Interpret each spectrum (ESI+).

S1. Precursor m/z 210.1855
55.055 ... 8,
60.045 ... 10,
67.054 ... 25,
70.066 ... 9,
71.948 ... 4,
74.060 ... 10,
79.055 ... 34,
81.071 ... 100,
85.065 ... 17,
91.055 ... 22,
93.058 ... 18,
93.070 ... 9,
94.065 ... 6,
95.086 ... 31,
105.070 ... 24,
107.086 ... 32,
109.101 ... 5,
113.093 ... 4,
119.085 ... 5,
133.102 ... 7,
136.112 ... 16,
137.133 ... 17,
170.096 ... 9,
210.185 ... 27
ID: The ion is C13H24NO+. tR 1665 s.
Peak assignments: 55.055: C4H7+; 60.045: C2H6NO+; 67.054: C5H7+; 70.066: C4H8N+; 74.060: C3H8NO+; 79.055: C6H7+; 81.071: C6H9+; 85.065: C5H9O+; 91.055: C7H7+; 93.058: C6H7N+•; 93.070: C7H9+; 94.065: C6H8N+; 95.086: C7H11+; 105.070: C8H9+; 107.086: C8H11+; 109.101: C8H13+; 133.102: C10H13+ loss of C3H11NO; 136.112: C9H14N+ loss of C4H10O; 137.133: C10H17+ loss of C3H7NO; 210.185: precursor

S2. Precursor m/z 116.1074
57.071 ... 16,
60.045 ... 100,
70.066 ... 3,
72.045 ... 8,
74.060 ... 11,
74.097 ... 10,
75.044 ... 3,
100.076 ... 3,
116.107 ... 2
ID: The ion is C6H14NO+. Likely class: Carboxylic acids and derivatives. tR 1772 s.
Peak assignments: 57.071: C4H9+ loss of C2H5NO; 60.045: C2H6NO+ loss of C4H8; 72.045: C3H6NO+ loss of C3H8; 74.060: C3H8NO+ loss of C3H6; 74.097: C4H12N+ loss of C2H2O; 116.107: precursor

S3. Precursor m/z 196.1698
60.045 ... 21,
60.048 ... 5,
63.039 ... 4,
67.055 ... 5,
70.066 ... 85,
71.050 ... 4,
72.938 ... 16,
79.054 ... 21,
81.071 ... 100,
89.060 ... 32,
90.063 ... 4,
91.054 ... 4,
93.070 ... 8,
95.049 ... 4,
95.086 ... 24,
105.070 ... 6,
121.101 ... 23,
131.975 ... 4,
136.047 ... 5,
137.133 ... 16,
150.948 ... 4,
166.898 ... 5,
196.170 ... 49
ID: The ion is C12H22NO+. tR 1642 s.
Structure candidates for C12H21NO [M+H]+, most likely first: N-[(2E)-3,7-dimethylocta-2,6-dienyl]acetamide, CC(=O)NCC=C(C)CCC=C(C)C: 0.07; N-(2,3,3-trimethyl-2-bicyclo[2.2.1]heptanyl)acetamide, CC(=O)NC1(C)C2CCC(C2)C1(C)C: 0.05; none of these: 0.88
Peak assignments: 60.045: C2H6NO+; 67.055: C5H7+; 70.066: C4H8N+; 71.050: C4H7O+; 79.054: C6H7+; 81.071: C6H9+; 91.054: C7H7+; 93.070: C7H9+; 95.049: C6H7O+; 95.086: C7H11+; 105.070: C8H9+ loss of C4H13NO; 121.101: C9H13+ loss of C3H9NO; 137.133: C10H17+ loss of C2H5NO; 196.170: precursor

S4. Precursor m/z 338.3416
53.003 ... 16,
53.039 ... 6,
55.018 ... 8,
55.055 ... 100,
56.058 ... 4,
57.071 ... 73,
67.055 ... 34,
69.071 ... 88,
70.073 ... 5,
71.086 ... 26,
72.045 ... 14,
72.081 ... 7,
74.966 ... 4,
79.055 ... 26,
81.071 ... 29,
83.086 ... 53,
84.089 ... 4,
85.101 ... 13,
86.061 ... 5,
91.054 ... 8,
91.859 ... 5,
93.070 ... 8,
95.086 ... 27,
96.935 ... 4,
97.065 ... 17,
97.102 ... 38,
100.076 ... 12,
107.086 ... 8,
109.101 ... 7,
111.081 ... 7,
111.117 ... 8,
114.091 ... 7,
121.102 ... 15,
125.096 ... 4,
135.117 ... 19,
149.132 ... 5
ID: Likely formula C22H43NO ([M+H]+, ion C22H44NO+). Likely class: Fatty Acyls. tR 1634 s.
Peak assignments: 53.003: C3HO+; 53.039: C4H5+; 55.018: C3H3O+; 55.055: C4H7+; 57.071: C4H9+; 67.055: C5H7+; 69.071: C5H9+; 71.086: C5H11+; 72.045: C3H6NO+; 72.081: C4H10N+; 79.055: C6H7+; 81.071: C6H9+; 83.086: C6H11+; 85.101: C6H13+; 86.061: C4H8NO+; 91.054: C7H7+; 93.070: C7H9+; 95.086: C7H11+; 97.065: C6H9O+; 97.102: C7H13+; 100.076: C5H10NO+; 107.086: C8H11+; 109.101: C8H13+; 111.081: C7H11O+; 111.117: C8H15+; 114.091: C6H12NO+; 121.102: C9H13+; 125.096: C8H13O+; 135.117: C10H15+; 149.132: C11H17+

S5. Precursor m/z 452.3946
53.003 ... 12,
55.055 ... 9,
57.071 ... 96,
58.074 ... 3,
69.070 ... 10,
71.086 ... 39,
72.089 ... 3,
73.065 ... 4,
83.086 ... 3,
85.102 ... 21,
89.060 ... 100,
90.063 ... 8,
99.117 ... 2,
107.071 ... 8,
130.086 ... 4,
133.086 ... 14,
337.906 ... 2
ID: Likely formula C24H50O6 ([M+NH4]+, ion C24H54NO6+). Likely class: Organooxygen compounds. tR 1681 s.
Structure candidates for C24H50O6 [M+NH4]+, most likely first: CCCCCCCCCCCCCCOCCOCCOCCOCCOCCO: 0.46; none of these: 0.54
Peak assignments: 53.003: C3HO+; 55.055: C4H7+; 57.071: C4H9+; 69.070: C5H9+; 71.086: C5H11+; 85.102: C6H13+; 107.071: C4H11O3+

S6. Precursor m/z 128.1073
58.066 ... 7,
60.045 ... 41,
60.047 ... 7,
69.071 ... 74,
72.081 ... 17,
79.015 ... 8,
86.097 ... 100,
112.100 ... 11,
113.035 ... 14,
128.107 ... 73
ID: The ion is C7H14NO+. tR 1667 s.
Structure candidates for C7H13NO [M+H]+, most likely first: N-[(E)-pent-1-enyl]acetamide, CCCC=CNC(C)=O: 0.20; N-[(E)-pent-2-en-2-yl]acetamide, CCC=C(C)NC(C)=O: 0.10; none of these: 0.70
Peak assignments: 58.066: C3H8N+ loss of C4H6O; 60.045: C2H6NO+ loss of C5H8; 69.071: C5H9+ loss of C2H5NO; 72.081: C4H10N+ loss of C3H4O; 86.097: C5H12N+ loss of C2H2O; 128.107: precursor

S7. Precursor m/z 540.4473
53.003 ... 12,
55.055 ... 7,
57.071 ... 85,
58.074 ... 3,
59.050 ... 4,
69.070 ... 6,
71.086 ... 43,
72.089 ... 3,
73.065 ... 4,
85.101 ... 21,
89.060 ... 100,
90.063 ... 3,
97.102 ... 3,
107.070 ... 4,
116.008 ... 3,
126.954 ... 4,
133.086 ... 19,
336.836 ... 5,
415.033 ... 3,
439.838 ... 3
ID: Likely formula C28H58O8 ([M+NH4]+, ion C28H62NO8+). Likely class: Organooxygen compounds. tR 1678 s.
Structure candidates for C28H58O8 [M+NH4]+, most likely first: CCCCCCCCCCCCCCOCCOCCOCCOCCOCCOCCOCCO: 0.48; none of these: 0.52
Peak assignments: 53.003: C3HO+; 55.055: C4H7+; 57.071: C4H9+; 69.070: C5H9+; 71.086: C5H11+; 73.065: C4H9O+; 85.101: C6H13+

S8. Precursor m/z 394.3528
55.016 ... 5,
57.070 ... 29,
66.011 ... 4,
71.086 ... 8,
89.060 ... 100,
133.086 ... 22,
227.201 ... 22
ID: Likely formula C21H44O5 ([M+NH4]+, ion C21H48NO5+). Likely class: Organooxygen compounds. tR 1638 s.
Structure candidates for C21H44O5 [M+NH4]+, most likely first: 2-[2-[2-(2-tridecoxyethoxy)ethoxy]ethoxy]ethanol, CCCCCCCCCCCCCOCCOCCOCCOCCO: 0.48; none of these: 0.52
Peak assignments: 57.070: C4H9+; 71.086: C5H11+

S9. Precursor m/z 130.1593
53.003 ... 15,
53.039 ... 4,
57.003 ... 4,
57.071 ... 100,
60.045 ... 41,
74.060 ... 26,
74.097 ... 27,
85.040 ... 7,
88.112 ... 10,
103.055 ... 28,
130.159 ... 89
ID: The ion is C8H20N+. Likely class: Organonitrogen compounds. tR 1641 s.
Peak assignments: 57.071: C4H9+ loss of C4H11N; 74.097: C4H12N+ loss of C4H8; 88.112: C5H14N+ loss of C3H6; 130.159: precursor

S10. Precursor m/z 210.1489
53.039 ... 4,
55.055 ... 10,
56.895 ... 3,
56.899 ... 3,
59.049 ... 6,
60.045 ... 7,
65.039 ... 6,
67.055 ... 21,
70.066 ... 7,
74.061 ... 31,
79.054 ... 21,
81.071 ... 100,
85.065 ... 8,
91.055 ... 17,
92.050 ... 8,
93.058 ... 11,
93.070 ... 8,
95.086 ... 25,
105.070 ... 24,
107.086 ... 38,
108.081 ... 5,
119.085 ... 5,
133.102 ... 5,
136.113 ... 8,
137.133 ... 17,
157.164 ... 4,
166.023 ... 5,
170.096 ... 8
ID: The ion is C12H20NO2+. tR 1655 s.
Peak assignments: 53.039: C4H5+; 55.055: C4H7+; 59.049: C3H7O+; 60.045: C2H6NO+; 65.039: C5H5+; 67.055: C5H7+; 70.066: C4H8N+; 74.061: C3H8NO+; 79.054: C6H7+; 81.071: C6H9+; 85.065: C5H9O+; 91.055: C7H7+; 92.050: C6H6N+; 93.058: C6H7N+•; 93.070: C7H9+; 95.086: C7H11+; 105.070: C8H9+; 107.086: C8H11+; 108.081: C7H10N+; 119.085: C9H11+ loss of C3H9NO2; 133.102: C10H13+ loss of C2H7NO2; 136.113: C9H14N+ loss of C3H6O2; 137.133: C10H17+ loss of C2H3NO2

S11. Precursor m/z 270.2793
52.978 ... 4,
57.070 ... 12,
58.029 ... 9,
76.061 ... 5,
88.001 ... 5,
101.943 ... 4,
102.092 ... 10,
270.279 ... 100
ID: Likely formula C17H35NO ([M+H]+, ion C17H36NO+). tR 1655 s.
Structure candidates for C17H35NO [M+H]+, most likely first: 4-tridecylmorpholine, CCCCCCCCCCCCCN1CCOCC1: 0.43; Capsi-amide, CC(=O)NCCCCCCCCCCCCC(C)C: 0.05; none of these: 0.52
Peak assignments: 57.070: C4H9+; 58.029: C2H4NO+; 102.092: C5H12NO+; 270.279: precursor

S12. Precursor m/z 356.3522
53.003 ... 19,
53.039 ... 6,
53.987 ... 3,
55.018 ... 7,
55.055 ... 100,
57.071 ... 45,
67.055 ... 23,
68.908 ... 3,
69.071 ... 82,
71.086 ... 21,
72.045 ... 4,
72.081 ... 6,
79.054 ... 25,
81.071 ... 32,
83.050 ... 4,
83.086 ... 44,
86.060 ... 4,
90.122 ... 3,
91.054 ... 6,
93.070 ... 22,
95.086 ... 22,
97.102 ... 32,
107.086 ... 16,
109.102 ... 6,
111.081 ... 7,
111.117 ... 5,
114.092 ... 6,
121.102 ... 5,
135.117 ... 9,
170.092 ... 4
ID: The ion is C22H46NO2+. Likely class: Fatty Acyls. tR 1633 s.
Peak assignments: 53.003: C3HO+; 53.039: C4H5+; 55.018: C3H3O+; 55.055: C4H7+; 57.071: C4H9+; 67.055: C5H7+; 69.071: C5H9+; 71.086: C5H11+; 72.081: C4H10N+; 79.054: C6H7+; 81.071: C6H9+; 83.050: C5H7O+; 83.086: C6H11+; 91.054: C7H7+; 93.070: C7H9+; 95.086: C7H11+; 97.102: C7H13+; 107.086: C8H11+; 109.102: C8H13+; 111.081: C7H11O+; 111.117: C8H15+; 114.092: C6H12NO+; 121.102: C9H13+; 135.117: C10H15+

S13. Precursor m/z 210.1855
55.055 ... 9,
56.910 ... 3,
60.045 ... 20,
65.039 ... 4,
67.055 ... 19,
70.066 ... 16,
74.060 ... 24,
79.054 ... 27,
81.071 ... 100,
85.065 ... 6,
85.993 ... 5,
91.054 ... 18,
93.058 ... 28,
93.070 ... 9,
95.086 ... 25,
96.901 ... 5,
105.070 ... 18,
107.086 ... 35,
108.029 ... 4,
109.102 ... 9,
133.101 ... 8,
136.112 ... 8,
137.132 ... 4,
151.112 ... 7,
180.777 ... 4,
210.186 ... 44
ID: The ion is C13H24NO+. tR 1632 s.
Peak assignments: 55.055: C4H7+; 60.045: C2H6NO+; 67.055: C5H7+; 70.066: C4H8N+; 74.060: C3H8NO+; 79.054: C6H7+; 81.071: C6H9+; 85.065: C5H9O+; 91.054: C7H7+; 93.058: C6H7N+•; 93.070: C7H9+; 95.086: C7H11+; 105.070: C8H9+; 107.086: C8H11+; 109.102: C8H13+; 133.101: C10H13+ loss of C3H11NO; 136.112: C9H14N+ loss of C4H10O; 137.132: C10H17+ loss of C3H7NO; 151.112: C10H15O+ loss of C3H9N; 210.186: precursor

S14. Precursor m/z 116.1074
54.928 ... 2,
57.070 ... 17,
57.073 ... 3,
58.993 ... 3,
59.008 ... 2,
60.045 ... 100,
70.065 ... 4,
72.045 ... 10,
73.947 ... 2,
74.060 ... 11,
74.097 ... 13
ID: The ion is C6H14NO+. Likely class: Carboxylic acids and derivatives. tR 1694 s.
Peak assignments: 57.070: C4H9+ loss of C2H5NO; 60.045: C2H6NO+ loss of C4H8; 70.065: C4H8N+ loss of C2H6O; 72.045: C3H6NO+ loss of C3H8; 74.060: C3H8NO+ loss of C3H6; 74.097: C4H12N+ loss of C2H2O

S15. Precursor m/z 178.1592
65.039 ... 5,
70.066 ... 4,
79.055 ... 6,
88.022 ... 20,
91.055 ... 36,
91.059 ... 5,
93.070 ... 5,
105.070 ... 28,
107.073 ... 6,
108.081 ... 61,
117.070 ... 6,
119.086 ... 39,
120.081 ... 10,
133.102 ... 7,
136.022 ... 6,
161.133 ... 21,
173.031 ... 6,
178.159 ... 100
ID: Likely formula C12H19N ([M+H]+, ion C12H20N+). tR 1626 s.
Peak assignments: 65.039: C5H5+; 70.066: C4H8N+; 79.055: C6H7+ loss of C6H13N; 91.055: C7H7+ loss of C5H13N; 93.070: C7H9+ loss of C5H11N; 105.070: C8H9+ loss of C4H11N; 108.081: C7H10N+ loss of C5H10; 119.086: C9H11+ loss of C3H9N; 120.081: C8H10N+ loss of C4H10; 133.102: C10H13+ loss of C2H7N; 161.133: C12H17+ loss of NH3; 178.159: precursor

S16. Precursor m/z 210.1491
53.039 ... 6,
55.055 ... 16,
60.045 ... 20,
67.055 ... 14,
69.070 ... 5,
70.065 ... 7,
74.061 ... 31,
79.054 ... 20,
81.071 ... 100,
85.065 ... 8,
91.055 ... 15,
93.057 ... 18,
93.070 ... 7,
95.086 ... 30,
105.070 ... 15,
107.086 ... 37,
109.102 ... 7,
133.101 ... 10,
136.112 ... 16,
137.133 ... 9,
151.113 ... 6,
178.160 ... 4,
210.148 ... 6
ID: The ion is C12H20NO2+. tR 1693 s.
Peak assignments: 53.039: C4H5+; 55.055: C4H7+; 60.045: C2H6NO+; 67.055: C5H7+; 69.070: C5H9+; 70.065: C4H8N+; 74.061: C3H8NO+; 79.054: C6H7+; 81.071: C6H9+; 85.065: C5H9O+; 91.055: C7H7+; 93.057: C6H7N+•; 93.070: C7H9+; 95.086: C7H11+; 105.070: C8H9+; 107.086: C8H11+; 109.102: C8H13+; 133.101: C10H13+ loss of C2H7NO2; 136.112: C9H14N+ loss of C3H6O2; 137.133: C10H17+ loss of C2H3NO2; 151.113: C10H15O+ loss of C2H5NO; 210.148: precursor

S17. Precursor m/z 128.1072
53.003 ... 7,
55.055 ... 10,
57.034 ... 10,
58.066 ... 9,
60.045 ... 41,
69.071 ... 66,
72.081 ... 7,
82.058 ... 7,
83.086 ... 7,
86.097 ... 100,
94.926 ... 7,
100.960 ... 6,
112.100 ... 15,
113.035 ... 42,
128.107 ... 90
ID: The ion is C7H14NO+. tR 1646 s.
Structure candidates for C7H13NO [M+H]+, most likely first: N-[(E)-pent-1-enyl]acetamide, CCCC=CNC(C)=O: 0.20; N-[(E)-pent-2-en-2-yl]acetamide, CCC=C(C)NC(C)=O: 0.10; none of these: 0.70
Peak assignments: 53.003: C3HO+ loss of C4H13N; 55.055: C4H7+ loss of C3H7NO; 57.034: C3H5O+ loss of C4H9N; 58.066: C3H8N+ loss of C4H6O; 60.045: C2H6NO+ loss of C5H8; 69.071: C5H9+ loss of C2H5NO; 72.081: C4H10N+ loss of C3H4O; 83.086: C6H11+ loss of CH3NO; 86.097: C5H12N+ loss of C2H2O; 128.107: precursor

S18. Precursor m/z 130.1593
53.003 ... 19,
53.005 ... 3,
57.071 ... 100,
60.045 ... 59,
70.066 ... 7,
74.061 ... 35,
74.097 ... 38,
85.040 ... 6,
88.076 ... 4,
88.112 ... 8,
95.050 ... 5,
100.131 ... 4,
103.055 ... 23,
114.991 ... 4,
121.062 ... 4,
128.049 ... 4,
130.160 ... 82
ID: The ion is C8H20N+. Likely class: Organonitrogen compounds. tR 1663 s.
Peak assignments: 57.071: C4H9+ loss of C4H11N; 74.097: C4H12N+ loss of C4H8; 88.112: C5H14N+ loss of C3H6; 130.160: precursor

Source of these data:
MS platform: Thermo-Fisher Q-Orbitrap MS/MS
Preparation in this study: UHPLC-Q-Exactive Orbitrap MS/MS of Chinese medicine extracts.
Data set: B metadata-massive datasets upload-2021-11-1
